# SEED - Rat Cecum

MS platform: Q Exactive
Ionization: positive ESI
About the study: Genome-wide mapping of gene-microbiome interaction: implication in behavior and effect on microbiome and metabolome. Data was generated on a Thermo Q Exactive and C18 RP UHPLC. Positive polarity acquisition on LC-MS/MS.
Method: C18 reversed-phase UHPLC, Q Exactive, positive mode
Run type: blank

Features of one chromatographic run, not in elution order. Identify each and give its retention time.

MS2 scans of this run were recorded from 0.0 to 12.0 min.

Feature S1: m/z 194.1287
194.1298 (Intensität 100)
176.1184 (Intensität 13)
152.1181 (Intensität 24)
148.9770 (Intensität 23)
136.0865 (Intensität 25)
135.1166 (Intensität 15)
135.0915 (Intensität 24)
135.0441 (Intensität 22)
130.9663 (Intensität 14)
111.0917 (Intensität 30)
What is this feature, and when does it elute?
Ion formula C10H16N3O+; adduct and structure open. Elutes at 5.9 min.
Fragment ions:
  111.0917 = C6H11N2+ (C4H5NO lost)
  135.0915 = C8H11N2+ (C2H5NO lost)
  136.0865 = C7H10N3+ (C3H6O lost)
  152.1181 = C8H14N3+ (C2H2O lost)
  176.1184 = C10H14N3+ (H2O lost)
  194.1298 = precursor

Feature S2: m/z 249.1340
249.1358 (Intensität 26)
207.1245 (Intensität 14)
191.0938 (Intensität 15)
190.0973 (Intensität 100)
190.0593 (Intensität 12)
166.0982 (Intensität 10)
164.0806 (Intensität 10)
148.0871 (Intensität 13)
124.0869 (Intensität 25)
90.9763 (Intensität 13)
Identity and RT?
Ion formula C12H17N4O2+; adduct and structure open. This ion alone may not settle the call. Elutes at 5.8 min.
Fragment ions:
  124.0869 = C6H10N3+ (C6H7NO2 lost)
  148.0871 = C8H10N3+ (C4H7NO2 lost)
  166.0982 = C8H12N3O+ (C4H5NO lost)
  190.0973 = C10H12N3O+ (C2H5NO lost)
  191.0938 = C11H13NO2+•
  207.1245 = C10H15N4O+ (C2H2O lost)
  249.1358 = precursor

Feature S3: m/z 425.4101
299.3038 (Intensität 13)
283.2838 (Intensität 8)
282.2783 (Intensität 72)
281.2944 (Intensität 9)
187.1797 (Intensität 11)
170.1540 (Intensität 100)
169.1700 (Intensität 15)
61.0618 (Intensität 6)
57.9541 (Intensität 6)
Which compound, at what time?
Ion C26H53N2O2+, likely [M+H]+ of C26H52N2O2; structure open. Elutes at 3.0 min.
Possible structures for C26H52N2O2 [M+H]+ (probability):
  CCCCCCCCCCCCCCCC(=O)NCCNC(=O)CCCCCCC (in silico) 0.20
  something else 0.80
Fragment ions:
  169.1700 = C10H21N2+
  170.1540 = C10H20NO+
  187.1797 = C10H23N2O+
  281.2944 = C18H37N2+ (C8H16O2 lost)
  282.2783 = C18H36NO+ (C8H17NO lost)

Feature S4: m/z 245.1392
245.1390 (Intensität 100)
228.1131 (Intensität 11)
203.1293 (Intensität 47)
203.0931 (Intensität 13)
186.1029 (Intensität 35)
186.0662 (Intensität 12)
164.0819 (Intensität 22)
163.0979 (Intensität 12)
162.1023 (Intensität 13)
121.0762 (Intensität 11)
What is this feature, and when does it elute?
Ion formula C13H17N4O+; adduct and structure open. Elutes at 5.8 min.
Fragment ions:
  121.0762 = C7H9N2+ (C6H8N2O lost)
  162.1023 = C9H12N3+ (C4H5NO lost)
  163.0979 = C8H11N4+ (C5H6O lost)
  164.0819 = C8H10N3O+ (C5H7N lost)
  186.0662 = C10H8N3O+ (C3H9N lost)
  186.1029 = C11H12N3+ (C2H5NO lost)
  203.0931 = C10H11N4O+ (C3H6 lost)
  203.1293 = C11H15N4+ (C2H2O lost)
  228.1131 = C13H14N3O+ (NH3 lost)
  245.1390 = precursor

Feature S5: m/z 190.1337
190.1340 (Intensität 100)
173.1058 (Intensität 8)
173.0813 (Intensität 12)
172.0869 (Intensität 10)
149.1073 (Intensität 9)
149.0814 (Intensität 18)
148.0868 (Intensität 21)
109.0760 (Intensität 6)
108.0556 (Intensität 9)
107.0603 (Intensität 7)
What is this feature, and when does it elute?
Ion formula C11H16N3+; adduct and structure open. This ion alone may not settle the call. Elutes at 5.9 min.
Fragment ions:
  107.0603 = C6H7N2+ (C5H9N lost)
  108.0556 = C5H6N3+ (C6H10 lost)
  109.0760 = C6H9N2+ (C5H7N lost)
  148.0868 = C8H10N3+ (C3H6 lost)
  149.1073 = C9H13N2+ (C2H3N lost)
  190.1340 = precursor
